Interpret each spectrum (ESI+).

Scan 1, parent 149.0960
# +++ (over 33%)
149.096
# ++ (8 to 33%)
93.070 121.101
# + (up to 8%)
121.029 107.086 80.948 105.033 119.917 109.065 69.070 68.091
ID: Ion formula C10H13O+; adduct and structure open. (p = 1.00). Eluted at 7.2 min.

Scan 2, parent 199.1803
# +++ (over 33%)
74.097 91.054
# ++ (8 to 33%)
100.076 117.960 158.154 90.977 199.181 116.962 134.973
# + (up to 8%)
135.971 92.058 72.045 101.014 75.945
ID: Fragments: 158.154 C9H20NO+, 100.076 C5H10NO+, 91.054 C7H7+, 74.097 C4H12N+. Likely formula C11H22N2O ([M+H]+, ion C11H23N2O+). (p = 0.92). Eluted at 6.2 min.
Structure candidates for C11H22N2O [M+H]+, most likely first: 3-cyclohexyl-1,1-diethylurea, CCN(CC)C(=O)NC1CCCCC1, p=38%; something else, p=62%

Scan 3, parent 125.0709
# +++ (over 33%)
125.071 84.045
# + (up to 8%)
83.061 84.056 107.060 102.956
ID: Ion formula C6H9N2O+; adduct and structure open. (p = 1.00). Eluted at 11.7 min.

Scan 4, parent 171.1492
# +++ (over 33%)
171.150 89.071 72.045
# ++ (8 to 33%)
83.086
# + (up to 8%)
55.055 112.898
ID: Likely formula C9H18N2O ([M+H]+, ion C9H19N2O+). (p = 0.91). Eluted at 11.1 min.
Structure candidates for C9H18N2O [M+H]+, most likely first: 3-Cyclohexyl-1,1-dimethylurea, CN(C)C(=O)NC1CCCCC1, p=28%; something else, p=72%

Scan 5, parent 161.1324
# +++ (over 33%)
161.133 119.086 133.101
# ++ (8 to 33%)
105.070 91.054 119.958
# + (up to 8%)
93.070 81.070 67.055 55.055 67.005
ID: Ion formula C12H17+; adduct and structure open. (p = 1.00). Eluted at 7.2 min.

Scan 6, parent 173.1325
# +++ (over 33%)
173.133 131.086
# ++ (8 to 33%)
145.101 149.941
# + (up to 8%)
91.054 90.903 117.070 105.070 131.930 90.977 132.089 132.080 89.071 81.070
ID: Peaks explained: 145.101 C11H13+, 131.086 C10H11+, 117.070 C9H9+, 105.070 C8H9+, 91.054 C7H7+. Ion formula C13H17+; adduct and structure open. (p = 0.99). Eluted at 8.2 min.

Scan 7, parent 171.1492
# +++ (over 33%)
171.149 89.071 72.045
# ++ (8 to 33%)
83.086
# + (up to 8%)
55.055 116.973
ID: Likely formula C9H18N2O ([M+H]+, ion C9H19N2O+). (p = 0.90). Eluted at 9.6 min.
Structure candidates for C9H18N2O [M+H]+, most likely first: 3-Cyclohexyl-1,1-dimethylurea, CN(C)C(=O)NC1CCCCC1, p=28%; something else, p=72%

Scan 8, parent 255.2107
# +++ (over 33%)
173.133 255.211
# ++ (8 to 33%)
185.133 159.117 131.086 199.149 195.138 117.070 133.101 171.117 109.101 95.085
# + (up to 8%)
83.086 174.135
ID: Peaks explained: 199.149 C15H19+, 185.133 C14H17+, 173.133 C13H17+, 159.117 C12H15+, 131.086 C10H11+, 117.070 C9H9+. Ion formula C19H27+; adduct and structure open. (p = 1.00). Eluted at 7.0 min.
Structure candidates, most likely first: 18-Norabieta-8,11,13-trien-4-ol, CC(C)c1ccc2c(c1)CCC1C(C)(O)CCCC21C as [M+H-H2O]+, p=31%; C=C1CCCC2(C)c3ccc(C(C)C)cc3CCC12 as [M+H]+, p=17%; CC1=CCC2(C)c3ccc(C(C)C)cc3CCC2C1 as [M+H]+, p=4%; something else, p=48%

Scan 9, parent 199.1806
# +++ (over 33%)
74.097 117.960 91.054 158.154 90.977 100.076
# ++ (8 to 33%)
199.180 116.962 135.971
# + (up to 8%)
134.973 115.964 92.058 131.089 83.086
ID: Main product ions: 91.054 C7H7+, 74.097 C4H12N+. Ion formula C11H23N2O+; adduct and structure open. (p = 0.96). Eluted at 6.8 min.

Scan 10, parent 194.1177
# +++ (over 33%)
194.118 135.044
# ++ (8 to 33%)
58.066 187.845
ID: Fragment formulas: 135.044 C8H7O2+, 58.066 C3H8N+. Likely formula C11H15NO2 ([M+H]+, ion C11H16NO2+). (p = 0.92). Eluted at 10.9 min.
Structure candidates for C11H15NO2 [M+H]+, most likely first: 1,3-Benzodioxolylbutanamine, CCC(N)Cc1ccc2c(c1)OCO2, p=11%; CNC(C)Cc1cccc(C(=O)O)c1 (in silico), p=10%; 3-[[ethyl(methyl)amino]methyl]benzoic acid, CCN(C)Cc1cccc(C(=O)O)c1, p=4%; something else, p=75%

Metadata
Sample origin: Rattus norvegicus
Instrument: Q Exactive
Preparation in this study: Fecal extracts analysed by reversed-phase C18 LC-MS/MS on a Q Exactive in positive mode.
Setting: chronic disruption of rhythms
Treatment: prebiotic diet
Material: feces
Data set: ONR Primary - Rat - fecal
